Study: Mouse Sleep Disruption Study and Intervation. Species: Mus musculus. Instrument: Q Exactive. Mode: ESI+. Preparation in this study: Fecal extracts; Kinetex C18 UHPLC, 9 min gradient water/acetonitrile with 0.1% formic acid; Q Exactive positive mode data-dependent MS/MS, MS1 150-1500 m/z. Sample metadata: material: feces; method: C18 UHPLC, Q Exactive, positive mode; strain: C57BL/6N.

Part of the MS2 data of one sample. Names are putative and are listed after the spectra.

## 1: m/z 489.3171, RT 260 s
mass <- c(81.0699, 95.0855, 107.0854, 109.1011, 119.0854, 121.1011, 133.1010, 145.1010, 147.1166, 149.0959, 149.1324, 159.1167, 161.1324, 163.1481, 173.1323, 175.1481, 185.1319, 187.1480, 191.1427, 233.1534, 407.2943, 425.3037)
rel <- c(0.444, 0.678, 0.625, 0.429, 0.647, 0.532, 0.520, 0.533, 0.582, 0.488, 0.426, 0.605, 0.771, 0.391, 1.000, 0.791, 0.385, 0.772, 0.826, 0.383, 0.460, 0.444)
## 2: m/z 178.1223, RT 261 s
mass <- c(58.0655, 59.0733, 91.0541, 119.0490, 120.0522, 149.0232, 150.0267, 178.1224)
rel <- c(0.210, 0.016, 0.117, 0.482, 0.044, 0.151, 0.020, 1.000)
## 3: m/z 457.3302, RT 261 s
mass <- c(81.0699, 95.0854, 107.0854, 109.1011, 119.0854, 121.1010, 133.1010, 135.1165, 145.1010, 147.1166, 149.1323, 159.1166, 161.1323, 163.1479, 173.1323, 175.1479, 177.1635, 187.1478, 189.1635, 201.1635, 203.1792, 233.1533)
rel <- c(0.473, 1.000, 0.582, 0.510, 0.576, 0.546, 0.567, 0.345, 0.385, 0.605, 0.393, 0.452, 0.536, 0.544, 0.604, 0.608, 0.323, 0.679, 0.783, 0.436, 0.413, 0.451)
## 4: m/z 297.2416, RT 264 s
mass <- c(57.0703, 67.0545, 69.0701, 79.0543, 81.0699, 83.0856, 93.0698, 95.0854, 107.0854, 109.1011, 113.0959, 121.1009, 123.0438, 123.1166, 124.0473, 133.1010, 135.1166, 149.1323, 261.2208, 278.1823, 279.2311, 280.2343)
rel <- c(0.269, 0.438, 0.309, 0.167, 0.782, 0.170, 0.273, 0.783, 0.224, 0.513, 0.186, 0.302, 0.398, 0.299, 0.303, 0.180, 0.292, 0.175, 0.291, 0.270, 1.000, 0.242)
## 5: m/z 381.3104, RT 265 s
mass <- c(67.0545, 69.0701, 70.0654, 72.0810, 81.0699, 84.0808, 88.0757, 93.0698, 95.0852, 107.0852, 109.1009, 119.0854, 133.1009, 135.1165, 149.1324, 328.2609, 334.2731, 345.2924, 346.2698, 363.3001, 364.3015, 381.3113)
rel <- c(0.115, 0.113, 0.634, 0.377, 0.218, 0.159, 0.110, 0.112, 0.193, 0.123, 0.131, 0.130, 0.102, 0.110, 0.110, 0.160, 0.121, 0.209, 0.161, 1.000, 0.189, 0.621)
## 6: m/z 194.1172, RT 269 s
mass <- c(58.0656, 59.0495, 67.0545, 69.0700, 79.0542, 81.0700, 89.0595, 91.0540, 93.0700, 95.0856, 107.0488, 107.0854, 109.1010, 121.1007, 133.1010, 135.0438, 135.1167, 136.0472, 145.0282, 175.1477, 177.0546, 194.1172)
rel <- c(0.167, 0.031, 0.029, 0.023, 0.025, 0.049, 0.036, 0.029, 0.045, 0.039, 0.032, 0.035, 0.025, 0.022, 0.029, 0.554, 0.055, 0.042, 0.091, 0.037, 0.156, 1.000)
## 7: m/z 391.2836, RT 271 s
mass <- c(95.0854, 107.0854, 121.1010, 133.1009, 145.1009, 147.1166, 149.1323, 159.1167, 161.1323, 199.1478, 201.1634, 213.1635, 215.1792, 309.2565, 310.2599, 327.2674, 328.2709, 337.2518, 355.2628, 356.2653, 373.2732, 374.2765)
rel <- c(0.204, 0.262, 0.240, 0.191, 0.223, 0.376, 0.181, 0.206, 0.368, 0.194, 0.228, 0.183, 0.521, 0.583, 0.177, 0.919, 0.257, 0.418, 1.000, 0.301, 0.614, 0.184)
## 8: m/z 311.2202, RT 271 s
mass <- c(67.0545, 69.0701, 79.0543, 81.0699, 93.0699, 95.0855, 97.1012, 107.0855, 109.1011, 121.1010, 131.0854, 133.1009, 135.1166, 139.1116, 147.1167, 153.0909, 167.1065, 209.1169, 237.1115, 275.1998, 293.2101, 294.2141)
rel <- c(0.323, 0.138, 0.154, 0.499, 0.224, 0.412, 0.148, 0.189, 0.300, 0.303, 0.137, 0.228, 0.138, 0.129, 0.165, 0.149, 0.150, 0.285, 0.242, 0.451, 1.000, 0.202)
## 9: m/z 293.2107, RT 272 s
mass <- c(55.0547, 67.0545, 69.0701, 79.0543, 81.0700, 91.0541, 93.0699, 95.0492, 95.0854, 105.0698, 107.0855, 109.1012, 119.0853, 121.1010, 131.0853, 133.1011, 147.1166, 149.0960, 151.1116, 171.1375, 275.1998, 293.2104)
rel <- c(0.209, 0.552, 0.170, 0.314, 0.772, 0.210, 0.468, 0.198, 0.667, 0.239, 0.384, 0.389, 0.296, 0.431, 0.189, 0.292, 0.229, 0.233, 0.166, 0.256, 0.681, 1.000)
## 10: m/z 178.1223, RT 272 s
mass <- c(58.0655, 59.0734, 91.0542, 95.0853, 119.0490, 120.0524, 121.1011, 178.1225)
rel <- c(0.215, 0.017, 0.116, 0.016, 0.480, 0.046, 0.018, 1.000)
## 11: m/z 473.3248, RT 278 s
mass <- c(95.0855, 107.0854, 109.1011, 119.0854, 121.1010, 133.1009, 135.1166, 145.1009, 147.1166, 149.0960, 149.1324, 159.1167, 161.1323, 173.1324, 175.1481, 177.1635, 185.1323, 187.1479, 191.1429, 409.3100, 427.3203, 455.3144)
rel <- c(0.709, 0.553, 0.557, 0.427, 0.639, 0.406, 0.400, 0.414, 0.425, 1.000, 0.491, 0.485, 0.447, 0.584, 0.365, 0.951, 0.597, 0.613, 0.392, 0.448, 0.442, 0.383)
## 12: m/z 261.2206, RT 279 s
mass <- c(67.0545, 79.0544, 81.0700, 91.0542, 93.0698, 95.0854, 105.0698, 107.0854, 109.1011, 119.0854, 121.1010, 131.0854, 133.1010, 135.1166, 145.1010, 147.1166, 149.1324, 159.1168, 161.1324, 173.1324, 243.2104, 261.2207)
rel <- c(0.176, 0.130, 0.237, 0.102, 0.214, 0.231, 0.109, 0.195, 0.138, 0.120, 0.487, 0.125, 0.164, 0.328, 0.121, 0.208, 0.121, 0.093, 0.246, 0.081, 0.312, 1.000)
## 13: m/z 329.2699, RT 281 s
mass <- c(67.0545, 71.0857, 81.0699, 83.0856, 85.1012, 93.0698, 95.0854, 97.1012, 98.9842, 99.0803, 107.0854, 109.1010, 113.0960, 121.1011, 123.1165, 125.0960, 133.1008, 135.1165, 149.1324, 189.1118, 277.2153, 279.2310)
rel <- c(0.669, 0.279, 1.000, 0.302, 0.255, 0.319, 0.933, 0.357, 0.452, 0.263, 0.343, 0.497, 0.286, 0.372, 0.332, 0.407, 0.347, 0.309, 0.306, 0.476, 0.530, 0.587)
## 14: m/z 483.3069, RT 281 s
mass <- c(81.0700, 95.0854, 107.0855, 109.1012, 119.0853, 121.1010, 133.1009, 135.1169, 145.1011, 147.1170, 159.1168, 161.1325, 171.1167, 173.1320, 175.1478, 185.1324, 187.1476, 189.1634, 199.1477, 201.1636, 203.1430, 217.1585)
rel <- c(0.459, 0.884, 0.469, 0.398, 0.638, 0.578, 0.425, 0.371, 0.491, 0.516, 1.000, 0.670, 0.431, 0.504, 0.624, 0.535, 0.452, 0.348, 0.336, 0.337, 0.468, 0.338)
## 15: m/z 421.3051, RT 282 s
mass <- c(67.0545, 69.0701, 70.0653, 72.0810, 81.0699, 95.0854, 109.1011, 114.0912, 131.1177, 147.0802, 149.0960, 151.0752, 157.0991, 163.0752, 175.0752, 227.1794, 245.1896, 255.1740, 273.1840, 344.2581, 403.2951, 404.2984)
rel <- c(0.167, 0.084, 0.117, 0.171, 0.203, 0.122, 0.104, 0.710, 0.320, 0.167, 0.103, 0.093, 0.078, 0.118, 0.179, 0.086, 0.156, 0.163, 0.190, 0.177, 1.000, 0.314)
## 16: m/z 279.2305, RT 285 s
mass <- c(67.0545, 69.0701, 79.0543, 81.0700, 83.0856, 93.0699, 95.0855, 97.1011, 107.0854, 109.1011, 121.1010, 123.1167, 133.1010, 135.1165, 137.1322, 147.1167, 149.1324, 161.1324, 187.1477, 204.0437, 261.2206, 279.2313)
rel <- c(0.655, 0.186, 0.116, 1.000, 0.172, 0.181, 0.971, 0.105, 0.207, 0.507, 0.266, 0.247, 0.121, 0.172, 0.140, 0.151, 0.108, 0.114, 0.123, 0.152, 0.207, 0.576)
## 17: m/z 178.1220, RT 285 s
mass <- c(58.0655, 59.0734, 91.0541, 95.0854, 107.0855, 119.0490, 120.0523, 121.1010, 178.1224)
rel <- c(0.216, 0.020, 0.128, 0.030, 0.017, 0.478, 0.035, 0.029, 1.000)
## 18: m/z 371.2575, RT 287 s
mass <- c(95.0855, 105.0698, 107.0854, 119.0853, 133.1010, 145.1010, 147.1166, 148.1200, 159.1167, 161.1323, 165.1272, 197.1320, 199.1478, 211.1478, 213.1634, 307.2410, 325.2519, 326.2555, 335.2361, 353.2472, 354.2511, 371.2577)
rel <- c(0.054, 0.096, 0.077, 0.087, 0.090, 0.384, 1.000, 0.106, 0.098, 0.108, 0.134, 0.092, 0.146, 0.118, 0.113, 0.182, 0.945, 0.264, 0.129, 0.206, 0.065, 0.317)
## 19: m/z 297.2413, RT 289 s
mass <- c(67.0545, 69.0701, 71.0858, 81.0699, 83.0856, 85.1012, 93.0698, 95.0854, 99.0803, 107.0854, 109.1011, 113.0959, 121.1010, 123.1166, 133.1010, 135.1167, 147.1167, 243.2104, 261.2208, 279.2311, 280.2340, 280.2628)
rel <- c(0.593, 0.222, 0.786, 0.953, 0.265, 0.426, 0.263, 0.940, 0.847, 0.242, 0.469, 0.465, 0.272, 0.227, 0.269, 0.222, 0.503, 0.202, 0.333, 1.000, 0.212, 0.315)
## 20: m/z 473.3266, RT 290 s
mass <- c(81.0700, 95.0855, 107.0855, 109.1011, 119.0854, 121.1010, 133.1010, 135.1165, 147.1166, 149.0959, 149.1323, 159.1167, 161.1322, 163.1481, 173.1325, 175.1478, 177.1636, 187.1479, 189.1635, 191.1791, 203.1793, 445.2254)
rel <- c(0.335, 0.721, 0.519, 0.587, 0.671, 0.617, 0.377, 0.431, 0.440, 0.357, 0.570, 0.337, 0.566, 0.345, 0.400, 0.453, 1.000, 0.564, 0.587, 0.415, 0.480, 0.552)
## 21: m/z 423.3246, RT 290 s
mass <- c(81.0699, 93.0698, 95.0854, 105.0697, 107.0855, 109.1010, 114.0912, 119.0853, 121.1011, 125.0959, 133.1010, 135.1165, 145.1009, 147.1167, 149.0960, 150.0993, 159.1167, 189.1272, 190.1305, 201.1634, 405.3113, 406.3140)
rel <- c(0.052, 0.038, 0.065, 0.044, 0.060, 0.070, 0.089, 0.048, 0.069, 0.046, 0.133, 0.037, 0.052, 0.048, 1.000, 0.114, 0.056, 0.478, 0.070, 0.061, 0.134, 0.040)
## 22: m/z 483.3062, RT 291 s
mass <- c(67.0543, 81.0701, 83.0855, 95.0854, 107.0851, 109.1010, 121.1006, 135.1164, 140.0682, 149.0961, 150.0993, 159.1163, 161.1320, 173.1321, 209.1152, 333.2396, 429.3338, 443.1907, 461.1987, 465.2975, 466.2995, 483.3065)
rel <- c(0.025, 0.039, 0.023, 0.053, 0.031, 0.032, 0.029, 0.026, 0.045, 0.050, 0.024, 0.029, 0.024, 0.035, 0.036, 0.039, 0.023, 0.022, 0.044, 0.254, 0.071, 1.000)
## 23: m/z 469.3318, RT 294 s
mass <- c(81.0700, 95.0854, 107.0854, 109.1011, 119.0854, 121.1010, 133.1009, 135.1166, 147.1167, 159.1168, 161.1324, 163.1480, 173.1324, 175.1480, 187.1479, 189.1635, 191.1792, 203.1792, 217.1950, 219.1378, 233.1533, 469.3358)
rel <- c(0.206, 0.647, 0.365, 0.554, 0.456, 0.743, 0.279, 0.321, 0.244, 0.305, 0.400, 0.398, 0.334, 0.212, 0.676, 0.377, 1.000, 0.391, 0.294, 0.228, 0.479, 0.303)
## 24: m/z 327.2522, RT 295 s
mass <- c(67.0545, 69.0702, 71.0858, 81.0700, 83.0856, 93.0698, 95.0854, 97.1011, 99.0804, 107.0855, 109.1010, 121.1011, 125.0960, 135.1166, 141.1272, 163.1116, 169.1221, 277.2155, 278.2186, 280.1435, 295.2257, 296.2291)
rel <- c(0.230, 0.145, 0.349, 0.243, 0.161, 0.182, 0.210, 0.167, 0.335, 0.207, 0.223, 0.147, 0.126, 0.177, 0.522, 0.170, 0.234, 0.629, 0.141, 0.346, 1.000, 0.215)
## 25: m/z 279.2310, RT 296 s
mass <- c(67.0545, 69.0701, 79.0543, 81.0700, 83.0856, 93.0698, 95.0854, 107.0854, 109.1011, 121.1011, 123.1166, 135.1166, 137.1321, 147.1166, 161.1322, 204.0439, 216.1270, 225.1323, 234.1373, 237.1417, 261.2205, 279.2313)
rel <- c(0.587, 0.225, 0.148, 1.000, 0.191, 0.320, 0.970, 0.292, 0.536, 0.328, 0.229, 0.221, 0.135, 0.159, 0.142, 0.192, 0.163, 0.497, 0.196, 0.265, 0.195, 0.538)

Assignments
1 (489.3171): C29H45O6+; most likely C29H44O6 as [M+H]+. No structure assigned.
Ranked candidates for C29H44O6 [M+H]+: CC1(C)CCC2(C(=O)O)CCC3=C(CCC4C3(C)CCC3C4(C)CC(O)C(O)C3(C)C(=O)O)C2C1, p=0.16 | other, p=0.84
Peak assignments: 81.0699 C6H9+ | 95.0855 C7H11+ | 107.0854 C8H11+ | 109.1011 C8H13+ | 119.0854 C9H11+ | 133.1010 C10H13+ | 145.1010 C11H13+ | 147.1166 C11H15+ | 149.0959 C10H13O+ | 149.1324 C11H17+ | 159.1167 C12H15+ | 161.1324 C12H17+ | 163.1481 C12H19+ | 173.1323 C13H17+ | 175.1481 C13H19+ | 185.1319 C14H17+ | 187.1480 C14H19+ | 191.1427 C13H19O+ | 233.1534 C15H21O2+ | 407.2943 C28H39O2+ (CH6O4 lost) | 425.3037 C28H41O3+ (CH2O2 + H2O lost)
2 (178.1223): Ion formula C11H16NO+; adduct and structure open. Estimated probability 1.00.
Ranked candidates for C11H16NO [M]+: (3-formylphenyl)methyl-trimethylazanium, C[N+](C)(C)Cc1cccc(C=O)c1, p=0.34 | (2-formylphenyl)methyl-trimethylazanium, C[N+](C)(C)Cc1ccccc1C=O, p=0.27 | trimethyl(phenacyl)azanium, C[N+](C)(C)CC(=O)c1ccccc1, p=0.16 | (4-formylphenyl)methyl-trimethylazanium, C[N+](C)(C)Cc1ccc(C=O)cc1, p=0.04 | other, p=0.19
Peak assignments: 58.0655 C3H8N+ | 91.0541 C7H7+ (C4H9NO lost) | 119.0490 C8H7O+ (C3H9N lost) | 178.1224 precursor
3 (457.3302): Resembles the [M+H-H2O]+ spectrum of Asiatic Acid (CC1CCC2(C(=O)O)CCC3(C)C(=CCC4C5(C)CC(O)C(O)C(C)(CO)C5CCC43C)C2C1C, m/z 471.3469); the precursor differs by -CH2. That gives C29H45O4+. The formula is firmer than the structure.
Peak assignments: 81.0699 C6H9+ | 95.0854 C7H11+ | 107.0854 C8H11+ | 109.1011 C8H13+ | 119.0854 C9H11+ | 133.1010 C10H13+ | 135.1165 C10H15+ | 145.1010 C11H13+ | 147.1166 C11H15+ | 149.1323 C11H17+ | 159.1166 C12H15+ | 161.1323 C12H17+ | 163.1479 C12H19+ | 173.1323 C13H17+ | 175.1479 C13H19+ | 177.1635 C13H21+ | 187.1478 C14H19+ | 189.1635 C14H21+ | 201.1635 C15H21+ | 203.1792 C15H23+ | 233.1533 C15H21O2+
4 (297.2416): Ion formula C18H33O3+; adduct and structure open.
Peak assignments: 57.0703 C4H9+ | 67.0545 C5H7+ | 69.0701 C5H9+ | 79.0543 C6H7+ | 81.0699 C6H9+ | 83.0856 C6H11+ | 93.0698 C7H9+ | 95.0854 C7H11+ | 107.0854 C8H11+ | 109.1011 C8H13+ | 113.0959 C7H13O+ | 123.0438 C7H7O2+ | 123.1166 C9H15+ | 133.1010 C10H13+ | 135.1166 C10H15+ | 149.1323 C11H17+ | 261.2208 C18H29O+ (2 H2O lost) | 279.2311 C18H31O2+ (H2O lost)
5 (381.3104): Best ion formula, uncertain: C22H41N2O3+.
Peak assignments: 67.0545 C5H7+ | 69.0701 C5H9+ | 70.0654 C4H8N+ | 72.0810 C4H10N+ | 81.0699 C6H9+ | 84.0808 C5H10N+ | 88.0757 C4H10NO+ | 93.0698 C7H9+ | 95.0852 C7H11+ | 107.0852 C8H11+ | 109.1009 C8H13+ | 119.0854 C9H11+ | 133.1009 C10H13+ | 135.1165 C10H15+ | 149.1324 C11H17+ | 334.2731 C21H36NO2+ (CH5NO lost) | 363.3001 C22H39N2O2+ (H2O lost) | 381.3113 precursor
6 (194.1172): Ion formula C11H16NO2+; adduct and structure open. Estimated probability 1.00.
Ranked candidates for C11H16NO2 [M]+: (4-carboxyphenyl)methyl-trimethylazanium, C[N+](C)(C)Cc1ccc(C(=O)O)cc1, p=0.15 | other, p=0.85
Peak assignments: 58.0656 C3H8N+ | 59.0495 C3H7O+ | 67.0545 C5H7+ | 69.0700 C5H9+ | 79.0542 C6H7+ | 81.0700 C6H9+ | 91.0540 C7H7+ | 93.0700 C7H9+ | 95.0856 C7H11+ (C4H5NO2 lost) | 107.0488 C7H7O+ (C4H9NO lost) | 107.0854 C8H11+ (C3H5NO2 lost) | 109.1010 C8H13+ (C3H3NO2 lost) | 133.1010 C10H13+ (CH3NO2 lost) | 135.0438 C8H7O2+ (C3H9N lost) | 135.1167 C10H15+ (CHNO2 lost) | 194.1172 precursor
7 (391.2836): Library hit: 12-Ketolithocholic acid; C24H38O4; [M+H]+; C1(=O)CC2C(CCC3CC(O)CCC32C)C2CCC(C(C)CCC(=O)O)C12C. Belongs to Lipids and lipid-like molecules > Steroids and steroid derivatives.
Peak assignments: 95.0854 C7H11+ | 107.0854 C8H11+ | 133.1009 C10H13+ | 145.1009 C11H13+ | 147.1166 C11H15+ | 149.1323 C11H17+ | 159.1167 C12H15+ | 161.1323 C12H17+ | 199.1478 C15H19+ | 201.1634 C15H21+ | 213.1635 C16H21+ | 215.1792 C16H23+ | 309.2565 C23H33+ (CH6O4 lost) | 327.2674 C23H35O+ (CH2O2 + H2O lost) | 337.2518 C24H33O+ (3 H2O lost) | 355.2628 C24H35O2+ (2 H2O lost) | 373.2732 C24H37O3+ (H2O lost)
8 (311.2202): Ion formula C18H31O4+; adduct and structure open.
Peak assignments: 67.0545 C5H7+ | 69.0701 C5H9+ | 79.0543 C6H7+ | 81.0699 C6H9+ | 93.0699 C7H9+ | 95.0855 C7H11+ | 97.1012 C7H13+ | 107.0855 C8H11+ | 109.1011 C8H13+ | 131.0854 C10H11+ | 133.1009 C10H13+ | 135.1166 C10H15+ | 139.1116 C9H15O+ | 147.1167 C11H15+ | 153.0909 C9H13O2+ | 167.1065 C10H15O2+ | 209.1169 C12H17O3+ | 275.1998 C18H27O2+ (2 H2O lost) | 293.2101 C18H29O3+ (H2O lost)
9 (293.2107): Ion formula C18H29O3+; adduct and structure open. Class: Fatty Acyls.
Peak assignments: 55.0547 C4H7+ | 67.0545 C5H7+ | 69.0701 C5H9+ | 79.0543 C6H7+ | 81.0700 C6H9+ | 91.0541 C7H7+ | 93.0699 C7H9+ | 95.0492 C6H7O+ | 95.0854 C7H11+ | 105.0698 C8H9+ | 107.0855 C8H11+ | 109.1012 C8H13+ | 119.0853 C9H11+ | 131.0853 C10H11+ | 133.1011 C10H13+ | 147.1166 C11H15+ | 149.0960 C10H13O+ | 151.1116 C10H15O+ | 171.1375 C10H19O2+ | 275.1998 C18H27O2+ (H2O lost) | 293.2104 precursor
10 (178.1223): Ion formula C11H16NO+; adduct and structure open. Class: Benzene and substituted derivatives.
Ranked candidates for C11H16NO [M]+: (3-formylphenyl)methyl-trimethylazanium, C[N+](C)(C)Cc1cccc(C=O)c1, p=0.34 | (2-formylphenyl)methyl-trimethylazanium, C[N+](C)(C)Cc1ccccc1C=O, p=0.27 | trimethyl(phenacyl)azanium, C[N+](C)(C)CC(=O)c1ccccc1, p=0.16 | (4-formylphenyl)methyl-trimethylazanium, C[N+](C)(C)Cc1ccc(C=O)cc1, p=0.04 | other, p=0.19
Peak assignments: 58.0655 C3H8N+ | 91.0542 C7H7+ (C4H9NO lost) | 119.0490 C8H7O+ (C3H9N lost) | 178.1225 precursor
11 (473.3248): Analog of Platanic acid (CC(=O)C1CCC2(C(=O)O)CCC3(C)C(CCC4C5(C)CCC(O)C(C)(C)C5CCC43C)C12); mass difference +13.9793, +O -H2. Ion C29H45O5+, neutral C29H44O5. Most simply CH2 oxidized to a carbonyl, position undetermined. The scaffold is a hypothesis.
Peak assignments: 95.0855 C7H11+ | 107.0854 C8H11+ | 109.1011 C8H13+ | 119.0854 C9H11+ | 133.1009 C10H13+ | 135.1166 C10H15+ | 145.1009 C11H13+ | 147.1166 C11H15+ | 149.0960 C10H13O+ | 149.1324 C11H17+ | 159.1167 C12H15+ | 161.1323 C12H17+ | 173.1324 C13H17+ | 175.1481 C13H19+ | 177.1635 C13H21+ | 185.1323 C14H17+ | 187.1479 C14H19+ | 191.1429 C13H19O+ | 409.3100 C28H41O2+ (CH2O2 + H2O lost) | 427.3203 C28H43O3+ (CH2O2 lost) | 455.3144 C29H43O4+ (H2O lost)
12 (261.2206): Ion formula C18H29O+; adduct and structure open. Estimated probability 1.00.
Peak assignments: 67.0545 C5H7+ | 79.0544 C6H7+ | 81.0700 C6H9+ | 91.0542 C7H7+ | 93.0698 C7H9+ | 95.0854 C7H11+ | 105.0698 C8H9+ | 107.0854 C8H11+ | 109.1011 C8H13+ | 119.0854 C9H11+ | 131.0854 C10H11+ | 133.1010 C10H13+ | 135.1166 C10H15+ | 145.1010 C11H13+ | 147.1166 C11H15+ | 149.1324 C11H17+ | 159.1168 C12H15+ | 161.1324 C12H17+ | 173.1324 C13H17+ (C5H12O lost) | 243.2104 C18H27+ (H2O lost) | 261.2207 precursor
13 (329.2699): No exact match. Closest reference: FA 18:1;O2 ([M+H]+ 315.2530), shifted by +14.0157 (+CH2). That gives C19H36O4 ([M+H]+). Treat the relationship as a lead only.
Peak assignments: 67.0545 C5H7+ | 71.0857 C5H11+ | 81.0699 C6H9+ | 83.0856 C6H11+ | 85.1012 C6H13+ | 93.0698 C7H9+ | 95.0854 C7H11+ | 97.1012 C7H13+ | 99.0803 C6H11O+ | 107.0854 C8H11+ | 109.1010 C8H13+ | 113.0960 C7H13O+ | 123.1165 C9H15+ | 133.1008 C10H13+ | 135.1165 C10H15+ | 149.1324 C11H17+ | 279.2310 C18H31O2+ (CH6O2 lost)
14 (483.3069): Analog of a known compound (C#CCOC(=O)C1(C)CCC2(C)CCC3(C)C(=C2C1)CC(=O)C1C2(C)CCC(OC(C)=O)C(C)(C)C2CCC13C); mass difference -68.0626, -C5H8. So [M+H]+ of C30H42O5. Treat the relationship as a lead only.
Peak assignments: 81.0700 C6H9+ | 95.0854 C7H11+ | 107.0855 C8H11+ | 109.1012 C8H13+ | 119.0853 C9H11+ | 133.1009 C10H13+ | 135.1169 C10H15+ | 145.1011 C11H13+ | 147.1170 C11H15+ | 159.1168 C12H15+ | 161.1325 C12H17+ | 171.1167 C13H15+ | 173.1320 C13H17+ | 175.1478 C13H19+ | 185.1324 C14H17+ | 187.1476 C14H19+ | 189.1634 C14H21+ | 199.1477 C15H19+ | 201.1636 C15H21+ | 203.1430 C14H19O+ | 217.1585 C15H21O+
15 (421.3051): C24H41N2O4+; most likely C24H40N2O4 as [M+H]+. No structure assigned. Estimated probability 0.83.
Peak assignments: 67.0545 C5H7+ | 69.0701 C5H9+ | 70.0653 C4H8N+ | 72.0810 C4H10N+ | 81.0699 C6H9+ | 95.0854 C7H11+ | 109.1011 C8H13+ | 114.0912 C6H12NO+ | 131.1177 C6H15N2O+ | 147.0802 C10H11O+ | 149.0960 C10H13O+ | 151.0752 C9H11O2+ | 163.0752 C10H11O2+ | 175.0752 C11H11O2+ | 227.1794 C17H23+ | 245.1896 C17H25O+ | 273.1840 C18H25O2+ | 344.2581 C22H34NO2+ (C2H7NO2 lost) | 403.2951 C24H39N2O3+ (H2O lost)
16 (279.2305): Ion formula C18H31O2+; adduct and structure open. Class: Fatty Acyls. Estimated probability 1.00.
Peak assignments: 67.0545 C5H7+ | 69.0701 C5H9+ | 79.0543 C6H7+ | 81.0700 C6H9+ | 83.0856 C6H11+ | 93.0699 C7H9+ | 95.0855 C7H11+ | 97.1011 C7H13+ | 107.0854 C8H11+ | 109.1011 C8H13+ | 123.1167 C9H15+ | 133.1010 C10H13+ | 135.1165 C10H15+ | 137.1322 C10H17+ | 147.1167 C11H15+ | 149.1324 C11H17+ | 161.1324 C12H17+ | 261.2206 C18H29O+ (H2O lost) | 279.2313 precursor
17 (178.1220): Ion formula C11H16NO+; adduct and structure open. Class: Benzene and substituted derivatives. Estimated probability 1.00.
Ranked candidates for C11H16NO [M]+: (3-formylphenyl)methyl-trimethylazanium, C[N+](C)(C)Cc1cccc(C=O)c1, p=0.34 | (2-formylphenyl)methyl-trimethylazanium, C[N+](C)(C)Cc1ccccc1C=O, p=0.27 | trimethyl(phenacyl)azanium, C[N+](C)(C)CC(=O)c1ccccc1, p=0.16 | (4-formylphenyl)methyl-trimethylazanium, C[N+](C)(C)Cc1ccc(C=O)cc1, p=0.04 | other, p=0.19
Peak assignments: 58.0655 C3H8N+ | 91.0541 C7H7+ (C4H9NO lost) | 95.0854 C7H11+ (C4H5NO lost) | 119.0490 C8H7O+ (C3H9N lost) | 178.1224 precursor
18 (371.2575): Ion formula C24H35O3+; adduct and structure open. Class: Steroids and steroid derivatives. Estimated probability 1.00.
Peak assignments: 95.0855 C7H11+ | 105.0698 C8H9+ | 107.0854 C8H11+ | 119.0853 C9H11+ | 133.1010 C10H13+ | 145.1010 C11H13+ | 147.1166 C11H15+ | 159.1167 C12H15+ | 161.1323 C12H17+ | 165.1272 C11H17O+ | 197.1320 C15H17+ | 199.1478 C15H19+ | 211.1478 C16H19+ | 213.1634 C16H21+ | 307.2410 C23H31+ (CH2O2 + H2O lost) | 325.2519 C23H33O+ (CH2O2 lost) | 335.2361 C24H31O+ (2 H2O lost) | 353.2472 C24H33O2+ (H2O lost) | 371.2577 precursor
19 (297.2413): Ion formula C18H33O3+; adduct and structure open. Estimated probability 1.00.
Peak assignments: 67.0545 C5H7+ | 69.0701 C5H9+ | 71.0858 C5H11+ | 81.0699 C6H9+ | 83.0856 C6H11+ | 85.1012 C6H13+ | 93.0698 C7H9+ | 95.0854 C7H11+ | 99.0803 C6H11O+ | 107.0854 C8H11+ | 109.1011 C8H13+ | 113.0959 C7H13O+ | 123.1166 C9H15+ | 133.1010 C10H13+ | 135.1167 C10H15+ | 147.1167 C11H15+ | 243.2104 C18H27+ (3 H2O lost) | 261.2208 C18H29O+ (2 H2O lost) | 279.2311 C18H31O2+ (H2O lost)
20 (473.3266): C29H45O5+; most likely C29H44O5 as [M+H]+. No structure assigned. Estimated probability 0.91.
Peak assignments: 81.0700 C6H9+ | 95.0855 C7H11+ | 107.0855 C8H11+ | 109.1011 C8H13+ | 119.0854 C9H11+ | 133.1010 C10H13+ | 135.1165 C10H15+ | 147.1166 C11H15+ | 149.0959 C10H13O+ | 149.1323 C11H17+ | 159.1167 C12H15+ | 161.1322 C12H17+ | 163.1481 C12H19+ | 173.1325 C13H17+ | 175.1478 C13H19+ | 177.1636 C13H21+ | 187.1479 C14H19+ | 189.1635 C14H21+ | 191.1791 C14H23+ | 203.1793 C15H23+
21 (423.3246): Ion formula C29H43O2+; adduct and structure open. Class: Prenol lipids.
Peak assignments: 81.0699 C6H9+ | 95.0854 C7H11+ | 105.0697 C8H9+ | 107.0855 C8H11+ | 109.1010 C8H13+ | 119.0853 C9H11+ | 125.0959 C8H13O+ | 133.1010 C10H13+ | 145.1009 C11H13+ | 147.1167 C11H15+ | 149.0960 C10H13O+ | 159.1167 C12H15+ | 189.1272 C13H17O+ | 201.1634 C15H21+
22 (483.3062): Ion formula C28H44NaO5+; adduct and structure open. This ion alone may not settle the call. Estimated probability 0.94.
Peak assignments: 67.0543 C5H7+ | 81.0701 C6H9+ | 83.0855 C6H11+ | 95.0854 C7H11+ | 107.0851 C8H11+ | 109.1010 C8H13+ | 135.1164 C10H15+ | 149.0961 C10H13O+ | 159.1163 C12H15+ | 161.1320 C12H17+ | 173.1321 C13H17+ | 209.1152 C10H18NaO3+ | 333.2396 C19H34NaO3+ | 465.2975 C28H42NaO4+ (H2O lost) | 483.3065 precursor
23 (469.3318): Ion formula C30H45O4+; adduct and structure open. Class: Prenol lipids. Estimated probability 1.00.
Peak assignments: 81.0700 C6H9+ | 95.0854 C7H11+ | 107.0854 C8H11+ | 109.1011 C8H13+ | 119.0854 C9H11+ | 133.1009 C10H13+ | 135.1166 C10H15+ | 147.1167 C11H15+ | 159.1168 C12H15+ | 161.1324 C12H17+ | 163.1480 C12H19+ | 173.1324 C13H17+ | 175.1480 C13H19+ | 187.1479 C14H19+ | 189.1635 C14H21+ | 191.1792 C14H23+ | 203.1792 C15H23+ | 217.1950 C16H25+ | 219.1378 C14H19O2+ | 233.1533 C15H21O2+ | 469.3358 precursor
24 (327.2522): C19H35O4+; most likely C19H34O4 as [M+H]+. No structure assigned. Class: Fatty Acyls.
Ranked candidates for C19H34O4 [M+H]+: CCCCCC(=O)CCCC(=O)CCCCCCCC(=O)OC (in silico), p=0.12 | other, p=0.88
Peak assignments: 67.0545 C5H7+ | 69.0702 C5H9+ | 71.0858 C5H11+ | 81.0700 C6H9+ | 83.0856 C6H11+ | 93.0698 C7H9+ | 95.0854 C7H11+ | 97.1011 C7H13+ | 99.0804 C6H11O+ | 107.0855 C8H11+ | 109.1010 C8H13+ | 125.0960 C8H13O+ | 135.1166 C10H15+ | 141.1272 C9H17O+ | 163.1116 C11H15O+ | 169.1221 C10H17O2+ | 277.2155 C18H29O2+ (CH6O2 lost) | 295.2257 C18H31O3+ (CH4O lost)
25 (279.2310): Ion formula C18H31O2+; adduct and structure open. Class: Fatty Acyls.
Peak assignments: 67.0545 C5H7+ | 69.0701 C5H9+ | 79.0543 C6H7+ | 81.0700 C6H9+ | 83.0856 C6H11+ | 93.0698 C7H9+ | 95.0854 C7H11+ | 107.0854 C8H11+ | 109.1011 C8H13+ | 123.1166 C9H15+ | 135.1166 C10H15+ | 137.1321 C10H17+ | 147.1166 C11H15+ | 161.1322 C12H17+ | 261.2205 C18H29O+ (H2O lost) | 279.2313 precursor
